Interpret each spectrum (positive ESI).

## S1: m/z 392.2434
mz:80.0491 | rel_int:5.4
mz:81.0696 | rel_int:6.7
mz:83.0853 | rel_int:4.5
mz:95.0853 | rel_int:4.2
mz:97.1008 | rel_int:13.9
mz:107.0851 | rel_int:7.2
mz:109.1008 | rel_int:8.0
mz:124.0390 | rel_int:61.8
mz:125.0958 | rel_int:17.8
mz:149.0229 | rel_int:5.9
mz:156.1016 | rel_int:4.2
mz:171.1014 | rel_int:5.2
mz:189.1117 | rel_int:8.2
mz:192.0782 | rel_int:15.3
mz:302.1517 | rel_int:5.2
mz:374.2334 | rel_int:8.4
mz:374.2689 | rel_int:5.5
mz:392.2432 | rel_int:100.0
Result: Composition C22H34NO5+; not identified further. Elutes at 6.1 min.
Annotated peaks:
  392.2432 C22H34NO5+ (precursor)
  192.0782 C11H12O3+•
  189.1117 C9H17O4+
  171.1014 C9H15O3+
  156.1016 C8H14NO2+
  149.0229 C8H5O3+
  125.0958 C8H13O+
  124.0390 C6H6NO2+
  109.1008 C8H13+
  107.0851 C8H11+
  97.1008 C7H13+
  95.0853 C7H11+
  83.0853 C6H11+
  81.0696 C6H9+
  80.0491 C5H6N+

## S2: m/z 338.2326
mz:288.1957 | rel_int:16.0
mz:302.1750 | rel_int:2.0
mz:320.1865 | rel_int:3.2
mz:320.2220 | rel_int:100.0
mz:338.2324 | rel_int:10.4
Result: Likely formula C19H31NO4 ([M+H]+, ion C19H32NO4+). Elutes at 6.1 min.
Annotated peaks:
  338.2324 C19H32NO4+ (precursor)
  320.2220 C19H30NO3+ (H2O lost)
  288.1957 C18H26NO2+ (CH6O2 lost)
Candidates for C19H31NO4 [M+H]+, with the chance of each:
  0.48 CCCCCC(O)C=Cc1ocnc1CCCCCCC(=O)OC
  0.03 COC1CCC2CC3N(C)CCC4(C(C)C(=O)CCC34O)C2C1O
  0.49 not listed

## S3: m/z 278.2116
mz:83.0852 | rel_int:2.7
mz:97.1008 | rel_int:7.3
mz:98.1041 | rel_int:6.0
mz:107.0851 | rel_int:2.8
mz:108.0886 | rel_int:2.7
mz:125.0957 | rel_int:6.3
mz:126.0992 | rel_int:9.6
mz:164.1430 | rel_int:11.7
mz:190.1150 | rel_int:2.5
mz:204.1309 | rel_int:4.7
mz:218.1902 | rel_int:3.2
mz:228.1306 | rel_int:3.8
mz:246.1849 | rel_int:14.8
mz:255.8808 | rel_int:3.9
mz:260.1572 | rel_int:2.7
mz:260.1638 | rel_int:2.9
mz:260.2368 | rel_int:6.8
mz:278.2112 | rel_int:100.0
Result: Composition C17H28NO2+; not identified further. Elutes at 6.1 min.
Annotated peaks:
  278.2112 C17H28NO2+ (precursor)
  246.1849 C16H24NO+ (CH4O lost)
  218.1902 C15H24N+ (C2H4O2 lost)
  164.1430 C11H18N+
  125.0957 C8H13O+
  107.0851 C8H11+
  97.1008 C7H13+
  83.0852 C6H11+

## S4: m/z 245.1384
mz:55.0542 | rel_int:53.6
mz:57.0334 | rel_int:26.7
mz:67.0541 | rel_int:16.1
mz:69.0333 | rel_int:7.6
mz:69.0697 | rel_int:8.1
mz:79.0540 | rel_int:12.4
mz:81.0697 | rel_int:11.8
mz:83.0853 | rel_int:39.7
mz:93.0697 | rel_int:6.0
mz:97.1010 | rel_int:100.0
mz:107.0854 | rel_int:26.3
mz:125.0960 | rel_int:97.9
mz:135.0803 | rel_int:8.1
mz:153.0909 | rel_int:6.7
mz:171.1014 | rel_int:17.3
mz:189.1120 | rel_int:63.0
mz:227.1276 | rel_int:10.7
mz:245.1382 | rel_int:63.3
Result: Composition C12H21O5+; not identified further. Elutes at 6.1 min.
Annotated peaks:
  245.1382 C12H21O5+ (precursor)
  227.1276 C12H19O4+ (H2O lost)
  189.1120 C9H17O4+ (C3H4O lost)
  171.1014 C9H15O3+ (C3H6O2 lost)
  153.0909 C9H13O2+ (C3H8O3 lost)
  135.0803 C9H11O+
  125.0960 C8H13O+
  107.0854 C8H11+
  97.1010 C7H13+
  93.0697 C7H9+
  83.0853 C6H11+
  81.0697 C6H9+
  79.0540 C6H7+
  69.0697 C5H9+
  69.0333 C4H5O+
  67.0541 C5H7+
  57.0334 C3H5O+
  55.0542 C4H7+

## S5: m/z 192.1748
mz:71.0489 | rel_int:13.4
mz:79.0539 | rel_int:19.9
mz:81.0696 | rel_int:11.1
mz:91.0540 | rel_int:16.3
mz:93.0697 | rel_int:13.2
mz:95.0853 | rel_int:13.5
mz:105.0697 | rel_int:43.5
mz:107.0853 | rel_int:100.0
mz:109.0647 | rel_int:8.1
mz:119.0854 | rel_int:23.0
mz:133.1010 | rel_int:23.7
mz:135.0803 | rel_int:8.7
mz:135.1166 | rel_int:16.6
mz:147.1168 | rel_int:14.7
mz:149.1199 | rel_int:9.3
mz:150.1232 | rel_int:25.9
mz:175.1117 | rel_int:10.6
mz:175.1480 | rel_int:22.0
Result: Composition C13H22N+; not identified further. Elutes at 6.1 min.
Annotated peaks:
  175.1480 C13H19+ (NH3 lost)
  147.1168 C11H15+ (C2H7N lost)
  135.1166 C10H15+ (C3H7N lost)
  133.1010 C10H13+ (C3H9N lost)
  119.0854 C9H11+ (C4H11N lost)
  107.0853 C8H11+ (C5H11N lost)
  105.0697 C8H9+ (C5H13N lost)
  95.0853 C7H11+ (C6H11N lost)
  93.0697 C7H9+ (C6H13N lost)
  91.0540 C7H7+
  81.0696 C6H9+
  79.0539 C6H7+

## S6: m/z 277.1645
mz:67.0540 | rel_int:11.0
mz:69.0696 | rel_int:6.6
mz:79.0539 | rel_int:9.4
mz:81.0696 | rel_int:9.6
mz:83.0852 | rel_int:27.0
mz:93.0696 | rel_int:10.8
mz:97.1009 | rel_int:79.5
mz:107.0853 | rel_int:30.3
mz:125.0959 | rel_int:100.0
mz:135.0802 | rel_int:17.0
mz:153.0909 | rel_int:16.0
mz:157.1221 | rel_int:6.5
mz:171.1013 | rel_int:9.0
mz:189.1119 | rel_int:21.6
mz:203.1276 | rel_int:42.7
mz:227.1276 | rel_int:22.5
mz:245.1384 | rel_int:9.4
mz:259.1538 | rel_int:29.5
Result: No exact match. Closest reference: MG 9:1;O2 ([M+H]+ 263.1489), shifted by +14.0157 (+CH2). (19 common, 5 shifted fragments) Ion C13H25O6+, neutral C13H24O6. The scaffold is a hypothesis. Elutes at 6.1 min.
Annotated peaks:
  259.1538 C13H23O5+ (H2O lost)
  245.1384 C12H21O5+ (CH4O lost)
  227.1276 C12H19O4+ (CH6O2 lost)
  203.1276 C10H19O4+ (C3H6O2 lost)
  189.1119 C9H17O4+ (C4H8O2 lost)
  171.1013 C9H15O3+
  157.1221 C9H17O2+
  135.0802 C9H11O+
  125.0959 C8H13O+
  107.0853 C8H11+
  97.1009 C7H13+
  93.0696 C7H9+
  83.0852 C6H11+
  81.0696 C6H9+
  79.0539 C6H7+
  69.0696 C5H9+
  67.0540 C5H7+

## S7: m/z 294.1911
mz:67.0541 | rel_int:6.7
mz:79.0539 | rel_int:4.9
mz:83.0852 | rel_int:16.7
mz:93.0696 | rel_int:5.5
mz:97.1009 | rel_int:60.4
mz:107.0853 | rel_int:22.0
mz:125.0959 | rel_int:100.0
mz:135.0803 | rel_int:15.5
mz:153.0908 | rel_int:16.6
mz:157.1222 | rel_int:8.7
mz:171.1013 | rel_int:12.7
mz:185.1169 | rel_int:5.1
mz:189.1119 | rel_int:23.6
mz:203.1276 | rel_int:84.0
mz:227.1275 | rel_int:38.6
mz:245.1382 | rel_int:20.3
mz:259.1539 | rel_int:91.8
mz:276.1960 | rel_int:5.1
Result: Likely formula C13H24O6 ([M+NH4]+, ion C13H28NO6+). Elutes at 6.1 min.
Annotated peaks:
  259.1539 C13H23O5+ (H2O + NH3 lost)
  245.1382 C12H21O5+ (CH7NO lost)
  227.1275 C12H19O4+ (CH9NO2 lost)
  203.1276 C10H19O4+ (C3H9NO2 lost)
  189.1119 C9H17O4+
  185.1169 C10H17O3+
  157.1222 C9H17O2+
  153.0908 C9H13O2+
  135.0803 C9H11O+
  125.0959 C8H13O+
  107.0853 C8H11+
  97.1009 C7H13+
  93.0696 C7H9+
  83.0852 C6H11+
  79.0539 C6H7+
  67.0541 C5H7+
Candidates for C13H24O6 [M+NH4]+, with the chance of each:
  0.09 9-O-(2,3-dihydroxypropyl) 1-O-methyl nonanedioate, COC(=O)CCCCCCCC(=O)OCC(O)CO (in silico)
  0.03 COC(=O)CCCCCCCC(=O)OC(CO)CO (in silico)
  0.88 not listed

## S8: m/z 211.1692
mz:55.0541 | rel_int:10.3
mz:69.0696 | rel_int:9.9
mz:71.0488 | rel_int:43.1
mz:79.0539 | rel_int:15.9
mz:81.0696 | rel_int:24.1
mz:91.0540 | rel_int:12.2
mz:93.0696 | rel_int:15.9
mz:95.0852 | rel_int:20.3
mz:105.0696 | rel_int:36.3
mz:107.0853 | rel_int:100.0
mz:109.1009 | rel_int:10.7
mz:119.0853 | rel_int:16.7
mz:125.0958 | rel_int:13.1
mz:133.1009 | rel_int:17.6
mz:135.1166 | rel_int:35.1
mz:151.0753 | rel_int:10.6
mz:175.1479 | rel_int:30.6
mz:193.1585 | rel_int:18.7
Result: Likely formula C13H22O2 ([M+H]+, ion C13H23O2+). Elutes at 6.1 min.
Annotated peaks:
  193.1585 C13H21O+ (H2O lost)
  175.1479 C13H19+ (2 H2O lost)
  135.1166 C10H15+ (C3H8O2 lost)
  133.1009 C10H13+ (C3H10O2 lost)
  125.0958 C8H13O+ (C5H10O lost)
  109.1009 C8H13+
  107.0853 C8H11+
  105.0696 C8H9+
  95.0852 C7H11+
  93.0696 C7H9+
  91.0540 C7H7+
  81.0696 C6H9+
  79.0539 C6H7+
  71.0488 C4H7O+
  69.0696 C5H9+
  55.0541 C4H7+
Candidates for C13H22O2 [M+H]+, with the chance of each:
  0.09 CC(=O)CCC=C(C)CCC(=O)C(C)C (in silico)
  0.07 C=C1CCC(O)C(C)(C)C1CCC(C)=O
  0.04 4-(4-hydroxy-2,6,6-trimethylcyclohexen-1-yl)butan-2-one, CC(=O)CCC1=C(C)CC(O)CC1(C)C
  0.80 not listed

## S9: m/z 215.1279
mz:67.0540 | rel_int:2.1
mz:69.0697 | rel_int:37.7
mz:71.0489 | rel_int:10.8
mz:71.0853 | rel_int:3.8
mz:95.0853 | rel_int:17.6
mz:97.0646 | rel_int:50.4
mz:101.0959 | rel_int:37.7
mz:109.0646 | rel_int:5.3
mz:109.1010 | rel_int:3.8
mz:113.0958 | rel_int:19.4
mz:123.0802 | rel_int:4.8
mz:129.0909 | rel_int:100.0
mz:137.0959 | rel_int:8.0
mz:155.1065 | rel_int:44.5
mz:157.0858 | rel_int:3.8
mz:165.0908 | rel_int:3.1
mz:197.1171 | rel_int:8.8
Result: Composition C11H19O4+; not identified further. Elutes at 6.2 min.
Annotated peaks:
  197.1171 C11H17O3+ (H2O lost)
  155.1065 C9H15O2+ (C2H4O2 lost)
  137.0959 C9H13O+ (C2H6O3 lost)
  129.0909 C7H13O2+ (C4H6O2 lost)
  123.0802 C8H11O+ (C3H8O3 lost)
  113.0958 C7H13O+
  109.0646 C7H9O+
  101.0959 C6H13O+
  97.0646 C6H9O+
  95.0853 C7H11+
  71.0489 C4H7O+
  69.0697 C5H9+

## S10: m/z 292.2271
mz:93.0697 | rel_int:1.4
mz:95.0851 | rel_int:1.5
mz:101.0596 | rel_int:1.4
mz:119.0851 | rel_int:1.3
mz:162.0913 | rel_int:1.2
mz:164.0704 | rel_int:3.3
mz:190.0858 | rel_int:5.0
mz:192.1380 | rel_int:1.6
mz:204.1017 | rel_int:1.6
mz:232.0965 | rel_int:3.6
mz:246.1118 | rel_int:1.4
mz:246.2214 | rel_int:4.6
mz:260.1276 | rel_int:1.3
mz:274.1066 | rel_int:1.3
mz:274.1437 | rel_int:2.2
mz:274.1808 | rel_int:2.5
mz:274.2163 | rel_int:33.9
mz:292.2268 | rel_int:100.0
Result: Likely formula C18H29NO2 ([M+H]+, ion C18H30NO2+). Elutes at 6.2 min.
Annotated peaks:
  292.2268 C18H30NO2+ (precursor)
  274.2163 C18H28NO+ (H2O lost)
  246.2214 C17H28N+ (CH2O2 lost)
  192.1380 C12H18NO+
  164.0704 C9H10NO2+
  101.0596 C5H9O2+
  95.0851 C7H11+

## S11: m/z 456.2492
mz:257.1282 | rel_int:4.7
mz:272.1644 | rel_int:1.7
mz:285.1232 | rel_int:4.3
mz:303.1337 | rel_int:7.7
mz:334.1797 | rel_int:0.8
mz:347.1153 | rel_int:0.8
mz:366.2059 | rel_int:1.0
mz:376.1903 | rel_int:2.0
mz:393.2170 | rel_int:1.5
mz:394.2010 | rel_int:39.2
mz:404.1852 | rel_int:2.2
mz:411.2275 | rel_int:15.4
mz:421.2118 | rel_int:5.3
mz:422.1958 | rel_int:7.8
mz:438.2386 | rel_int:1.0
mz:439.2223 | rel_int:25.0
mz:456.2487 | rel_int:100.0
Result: Composition C25H34N3O5+; not identified further. Elutes at 6.2 min.
Annotated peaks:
  456.2487 C25H34N3O5+ (precursor)
  439.2223 C25H31N2O5+ (NH3 lost)
  421.2118 C25H29N2O4+ (H2O + NH3 lost)
  411.2275 C24H31N2O4+ (CH3NO lost)
  394.2010 C24H28NO4+ (CH6N2O lost)
  376.1903 C24H26NO3+ (CH8N2O2 lost)
  303.1337 C16H19N2O4+
  285.1232 C16H17N2O3+
  272.1644 C17H22NO2+
  257.1282 C15H17N2O2+

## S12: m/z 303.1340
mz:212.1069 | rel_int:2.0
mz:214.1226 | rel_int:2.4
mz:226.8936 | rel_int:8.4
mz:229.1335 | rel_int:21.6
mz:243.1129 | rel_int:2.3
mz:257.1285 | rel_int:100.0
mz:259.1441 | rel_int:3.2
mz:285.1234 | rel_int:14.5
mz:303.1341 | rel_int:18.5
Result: Composition C16H19N2O4+; not identified further. Elutes at 6.2 min.
Annotated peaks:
  303.1341 C16H19N2O4+ (precursor)
  285.1234 C16H17N2O3+ (H2O lost)
  257.1285 C15H17N2O2+ (CH2O2 lost)
  229.1335 C14H17N2O+ (C2H2O3 lost)

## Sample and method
Instrument: Orbitrap Fusion Lumos
Study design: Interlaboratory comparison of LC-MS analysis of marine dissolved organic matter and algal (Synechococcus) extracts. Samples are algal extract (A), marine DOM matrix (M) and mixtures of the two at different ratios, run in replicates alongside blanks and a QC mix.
Material: algal extract
Method: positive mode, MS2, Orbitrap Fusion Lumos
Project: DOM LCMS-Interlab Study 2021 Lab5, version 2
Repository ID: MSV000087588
